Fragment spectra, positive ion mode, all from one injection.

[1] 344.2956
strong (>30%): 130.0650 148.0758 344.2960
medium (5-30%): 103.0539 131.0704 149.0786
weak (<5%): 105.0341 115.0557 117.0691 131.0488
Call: Composition C23H38NO+; not identified further. RT 9.0 min.
Peak formulas, by exact mass: 103.0539: C8H7+; 105.0341: C7H5O+; 130.0650: C9H8N+; 148.0758: C9H10NO+; 344.2960: C23H38NO+ (precursor)

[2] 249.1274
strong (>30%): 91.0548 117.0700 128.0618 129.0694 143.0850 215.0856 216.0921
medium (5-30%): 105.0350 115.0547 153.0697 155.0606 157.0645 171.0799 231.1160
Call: C18H17O+; most likely C18H16O as [M+H]+. No structure assigned. RT 7.1 min.
Chance of each structure for C18H16O [M+H]+: 1,6-diphenylhexa-3,5-dien-2-one, O=C(C=CC=Cc1ccccc1)Cc1ccccc1, p=0.08; 2-benzylidene-5-phenylpent-4-enal, O=CC(=Cc1ccccc1)CC=Cc1ccccc1, p=0.08; 6-benzylidene-8,9-dihydro-7H-benzo[7]annulen-5-one, O=C1C(=Cc2ccccc2)CCCc2ccccc21, p=0.04; 2-methyl-1,5-diphenylpenta-1,4-dien-3-one, CC(=Cc1ccccc1)C(=O)C=Cc1ccccc1, p=0.03; none of these, p=0.77
Peak formulas, by exact mass: 91.0548: C7H7+; 115.0547: C9H7+; 117.0700: C9H9+; 128.0618: C10H8+•; 129.0694: C10H9+; 143.0850: C11H11+; 153.0697: C12H9+ (C6H8O lost); 157.0645: C11H9O+ (C7H8 lost); 171.0799: C12H11O+ (C6H6 lost); 215.0856: C17H11+ (CH6O lost)

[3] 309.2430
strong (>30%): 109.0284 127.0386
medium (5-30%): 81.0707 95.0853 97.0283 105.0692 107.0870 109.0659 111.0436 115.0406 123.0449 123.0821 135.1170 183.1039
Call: Composition C19H33O3+; not identified further. RT 8.1 min.
Peak formulas, by exact mass: 81.0707: C6H9+; 95.0853: C7H11+; 97.0283: C5H5O2+; 105.0692: C8H9+; 109.0284: C6H5O2+; 109.0659: C7H9O+; 111.0436: C6H7O2+; 123.0449: C7H7O2+; 127.0386: C6H7O3+; 135.1170: C10H15+

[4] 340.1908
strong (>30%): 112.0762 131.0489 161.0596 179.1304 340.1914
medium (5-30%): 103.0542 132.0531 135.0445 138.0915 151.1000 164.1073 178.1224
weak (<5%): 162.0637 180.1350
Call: Composition C21H26NO3+; not identified further. Likely class: Benzodioxoles. RT 7.0 min.
Peak formulas, by exact mass: 103.0542: C8H7+; 112.0762: C6H10NO+; 131.0489: C9H7O+; 135.0445: C8H7O2+; 138.0915: C8H12NO+; 161.0596: C10H9O2+; 164.1073: C10H14NO+; 178.1224: C11H16NO+; 179.1304: C11H17NO+•; 340.1914: C21H26NO3+ (precursor)

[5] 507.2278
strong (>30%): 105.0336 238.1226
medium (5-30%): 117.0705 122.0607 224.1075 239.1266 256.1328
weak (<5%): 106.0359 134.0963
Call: Putatively Asperphenamate (C32H30N2O4, [M+H]+): O=C(NC(COC(=O)C(Cc1ccccc1)NC(=O)c1ccccc1)Cc1ccccc1)c1ccccc1. RT 7.0 min.
Peak formulas, by exact mass: 105.0336: C7H5O+ benzoyl; 117.0705: C9H9+; 122.0607: C7H8NO+ (*NC(=O)c1ccccc1); 134.0963: C9H12N+; 224.1075: C15H14NO+ (*C(Cc1ccccc1)NC(=O)c1ccccc1); 238.1226: C16H16NO+ (*CC(Cc1ccccc1)NC(=O)c1ccccc1); 256.1328: C16H18NO2+

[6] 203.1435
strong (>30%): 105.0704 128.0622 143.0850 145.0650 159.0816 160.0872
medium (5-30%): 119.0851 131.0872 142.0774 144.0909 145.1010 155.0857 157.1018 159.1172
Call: Composition C14H19O+; not identified further. RT 6.8 min.
Peak formulas, by exact mass: 105.0704: C8H9+ (C6H10O lost); 119.0851: C9H11+ (C5H8O lost); 128.0622: C10H8+•; 142.0774: C11H10+•; 143.0850: C11H11+ (C3H8O lost); 145.0650: C10H9O+ (C4H10 lost); 145.1010: C11H13+ (C3H6O lost); 155.0857: C12H11+ (C2H8O lost); 157.1018: C12H13+ (C2H6O lost); 159.0816: C11H11O+ (C3H8 lost); 159.1172: C12H15+ (C2H4O lost)

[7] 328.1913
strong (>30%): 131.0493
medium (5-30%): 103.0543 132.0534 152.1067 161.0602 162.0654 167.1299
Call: Composition C20H26NO3+; not identified further. RT 6.8 min.
Peak formulas, by exact mass: 103.0543: C8H7+; 131.0493: C9H7O+; 152.1067: C9H14NO+; 161.0602: C10H9O2+

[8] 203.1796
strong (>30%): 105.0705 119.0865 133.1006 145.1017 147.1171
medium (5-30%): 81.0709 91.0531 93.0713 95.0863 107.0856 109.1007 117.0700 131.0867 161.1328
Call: Composition C15H23+; not identified further. RT 7.1 min.
Peak formulas, by exact mass: 81.0709: C6H9+; 95.0863: C7H11+; 105.0705: C8H9+ (C7H14 lost); 107.0856: C8H11+ (C7H12 lost); 109.1007: C8H13+ (C7H10 lost); 117.0700: C9H9+ (C6H14 lost); 119.0865: C9H11+ (C6H12 lost); 131.0867: C10H11+ (C5H12 lost); 133.1006: C10H13+ (C5H10 lost); 145.1017: C11H13+ (C4H10 lost); 147.1171: C11H15+ (C4H8 lost); 161.1328: C12H17+ (C3H6 lost)

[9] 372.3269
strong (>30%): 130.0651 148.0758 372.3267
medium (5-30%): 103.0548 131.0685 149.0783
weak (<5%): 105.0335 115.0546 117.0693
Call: C25H42NO+; most likely C25H41NO as [M+H]+. No structure assigned. RT 9.6 min.
Chance of each structure for C25H41NO [M+H]+: N-hexadecyl-3-phenylprop-2-enamide, CCCCCCCCCCCCCCCCNC(=O)C=Cc1ccccc1, p=0.21; CCCCCCCCCCCCCCCC[N+]([O-])=CC=Cc1ccccc1 (in silico), p=0.15; none of these, p=0.64
Peak formulas, by exact mass: 103.0548: C8H7+; 105.0335: C7H5O+; 115.0546: C9H7+; 117.0693: C9H9+; 130.0651: C9H8N+; 148.0758: C9H10NO+; 372.3267: C25H42NO+ (precursor)

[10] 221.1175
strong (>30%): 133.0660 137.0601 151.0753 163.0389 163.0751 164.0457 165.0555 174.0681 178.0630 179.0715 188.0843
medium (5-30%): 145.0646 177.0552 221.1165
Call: Composition C13H17O3+; not identified further. RT 8.2 min.
Peak formulas, by exact mass: 137.0601: C8H9O2+ (C5H8O lost); 145.0646: C10H9O+ (C3H8O2 lost); 151.0753: C9H11O2+ (C4H6O lost); 163.0389: C9H7O3+ (C4H10 lost); 163.0751: C10H11O2+ (C3H6O lost); 165.0555: C9H9O3+ (C4H8 lost); 174.0681: C11H10O2+•; 177.0552: C10H9O3+ (C3H8 lost); 178.0630: C10H10O3+•; 179.0715: C10H11O3+ (C3H6 lost); 188.0843: C12H12O2+•; 221.1165: C13H17O3+ (precursor)

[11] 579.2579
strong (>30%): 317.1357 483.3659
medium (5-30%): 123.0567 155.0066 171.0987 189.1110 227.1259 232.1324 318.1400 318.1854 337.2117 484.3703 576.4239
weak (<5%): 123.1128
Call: Unassigned. RT 8.2 min.

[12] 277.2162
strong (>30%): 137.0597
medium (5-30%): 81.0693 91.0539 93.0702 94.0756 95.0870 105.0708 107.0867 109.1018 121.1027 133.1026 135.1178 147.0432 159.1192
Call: Composition C18H29O2+; not identified further. RT 6.7 min.
Chance of each structure for C18H28O2 [M+H]+: 2-methoxy-4-[(E)-undec-3-enyl]phenol, CCCCCCCC=CCCc1ccc(O)c(OC)c1, p=0.09; 2-methoxy-4-[(E)-9-methyldec-7-enyl]phenol, COc1cc(CCCCCCC=CC(C)C)ccc1O, p=0.04; C=C(CCCCCCC)CCc1ccc(O)c(OC)c1 (in silico), p=0.03; none of these, p=0.84
Peak formulas, by exact mass: 81.0693: C6H9+; 91.0539: C7H7+; 93.0702: C7H9+; 105.0708: C8H9+; 107.0867: C8H11+; 109.1018: C8H13+; 135.1178: C10H15+; 137.0597: C8H9O2+

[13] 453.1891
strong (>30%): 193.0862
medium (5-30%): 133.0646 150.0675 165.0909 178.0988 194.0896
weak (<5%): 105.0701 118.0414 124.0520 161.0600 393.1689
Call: 2-(4-Allyl-2,6-dimethoxyphenoxy)-1-(3,4-dimethoxyphenyl)propyl acetate, C24H30O7, [M+Na]+, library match (level 2). SMILES O(C)c1ccc(C(OC(C)=O)C(C)Oc2c(OC)cc(CC=C)cc2OC)cc1OC. RT 7.0 min.
Peak formulas, by exact mass: 105.0701: C8H9+; 133.0646: C9H9O+; 161.0600: C10H9O2+; 165.0909: C10H13O2+; 193.0862: C11H13O3+ (*Oc1c(OC)cc(CC=C)cc1OC); 393.1689: C22H26NaO5+ (C2H4O2 lost)

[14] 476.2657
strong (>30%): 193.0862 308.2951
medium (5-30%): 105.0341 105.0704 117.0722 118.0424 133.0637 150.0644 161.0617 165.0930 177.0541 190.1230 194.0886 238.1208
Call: C26H38NO7+; most likely C26H34O7 as [M+NH4]+. No structure assigned. Likely class: Benzene and substituted derivatives. RT 7.0 min.
Chance of each structure for C26H34O7 [M+NH4]+: C=CCc1cc(OC)c(OC(C)C(OC(=O)CCC)c2ccc(OC)c(OC)c2)c(OC)c1 (in silico), p=0.22; none of these, p=0.78
Peak formulas, by exact mass: 105.0341: C7H5O+; 105.0704: C8H9+; 118.0424: C8H6O+•; 177.0541: C10H9O3+; 190.1230: C12H16NO+; 193.0862: C11H13O3+; 238.1208: C13H18O4+•

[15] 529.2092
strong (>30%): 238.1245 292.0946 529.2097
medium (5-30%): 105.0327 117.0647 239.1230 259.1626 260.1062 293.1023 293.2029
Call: C32H30N2O4, seen as [M+Na]+; assigned to Asperphenamate, O=C(NC(COC(=O)C(Cc1ccccc1)NC(=O)c1ccccc1)Cc1ccccc1)c1ccccc1. Likely class: Carboxylic acids and derivatives. RT 7.0 min.
Chance of each structure for C32H30N2O4 [M+Na]+: Asperphenamate, O=C(NC(COC(=O)C(Cc1ccccc1)NC(=O)c1ccccc1)Cc1ccccc1)c1ccccc1, p=0.96; none of these, p=0.04
Peak formulas, by exact mass: 105.0327: C7H5O+ benzoyl; 292.0946: C16H15NNaO3+; 293.1023: C16H16NNaO3+•; 529.2097: C32H30N2NaO4+ (precursor)

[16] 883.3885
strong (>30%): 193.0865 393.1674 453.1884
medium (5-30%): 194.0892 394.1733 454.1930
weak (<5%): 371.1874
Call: Composition C48H60NaO14+; not identified further. Likely class: Benzene and substituted derivatives. RT 7.0 min.
Chance of each structure for C24H30O7 [2M+Na]+: C=CCc1cc(OC)c(OC(C)C(OC(C)=O)c2ccc(OC)c(OC)c2)c(OC)c1, p=0.30; C=CCc1ccc(OC)c(OC(C)C(OC(C)=O)c2ccc(OC)c(OC)c2)c1OC, p=0.16; Piperkadsin b, C=CCC1(C(C)C(OC(C)=O)c2ccc(OC)c(OC)c2)C=C(OC)C(OC)=CC1=O, p=0.06; none of these, p=0.48
Peak formulas, by exact mass: 193.0865: C11H13O3+; 393.1674: C22H26NaO5+; 453.1884: C24H30NaO7+

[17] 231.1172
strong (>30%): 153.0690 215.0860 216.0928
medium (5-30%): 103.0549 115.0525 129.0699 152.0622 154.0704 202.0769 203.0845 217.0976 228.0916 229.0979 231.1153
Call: Composition C18H15+; not identified further. RT 7.1 min.
Peak formulas, by exact mass: 103.0549: C8H7+; 129.0699: C10H9+; 152.0622: C12H8+•; 215.0860: C17H11+ (CH4 lost); 216.0928: C17H12+•; 231.1153: C18H15+ (precursor)

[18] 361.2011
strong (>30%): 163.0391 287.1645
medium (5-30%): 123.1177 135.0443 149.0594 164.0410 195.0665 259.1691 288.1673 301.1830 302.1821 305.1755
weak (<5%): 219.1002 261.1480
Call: Composition C21H29O5+; not identified further. RT 7.1 min.
Peak formulas, by exact mass: 123.1177: C9H15+; 135.0443: C8H7O2+; 149.0594: C9H9O2+; 163.0391: C9H7O3+; 195.0665: C10H11O4+; 259.1691: C17H23O2+; 261.1480: C16H21O3+; 287.1645: C18H23O3+ (C3H6O2 lost); 305.1755: C18H25O4+ (C3H4O lost)

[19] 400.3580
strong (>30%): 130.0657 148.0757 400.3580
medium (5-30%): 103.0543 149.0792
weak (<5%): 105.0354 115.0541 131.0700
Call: Ion C27H46NO+; neutral C27H45NO, RDBE 6; structure open. RT 10.2 min.
Peak formulas, by exact mass: 103.0543: C8H7+; 115.0541: C9H7+; 130.0657: C9H8N+; 148.0757: C9H10NO+; 400.3580: C27H46NO+ (precursor)

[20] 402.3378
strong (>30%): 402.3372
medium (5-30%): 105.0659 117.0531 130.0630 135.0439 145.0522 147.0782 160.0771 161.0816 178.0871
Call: Not annotated. RT 9.6 min.

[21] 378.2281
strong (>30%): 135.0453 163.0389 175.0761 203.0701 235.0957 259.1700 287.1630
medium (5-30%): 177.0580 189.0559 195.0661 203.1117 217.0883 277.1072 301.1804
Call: C21H32NO5+; most likely C21H28O5 as [M+NH4]+. No structure assigned. RT 7.1 min.
Peak formulas, by exact mass: 163.0389: C9H7O3+; 175.0761: C11H11O2+; 177.0580: C13H7N+•; 189.0559: C11H9O3+; 195.0661: C10H11O4+; 203.0701: C12H11O3+; 259.1700: C17H23O2+; 277.1072: C15H17O5+; 301.1804: C19H25O3+ (C2H7NO2 lost)

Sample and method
Source given for the study: food metagenome
Instrument: maXis
Material: food
Extract: ethanol-water
Method: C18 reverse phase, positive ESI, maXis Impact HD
Data set: GFOP - Food - Plate1-26;28
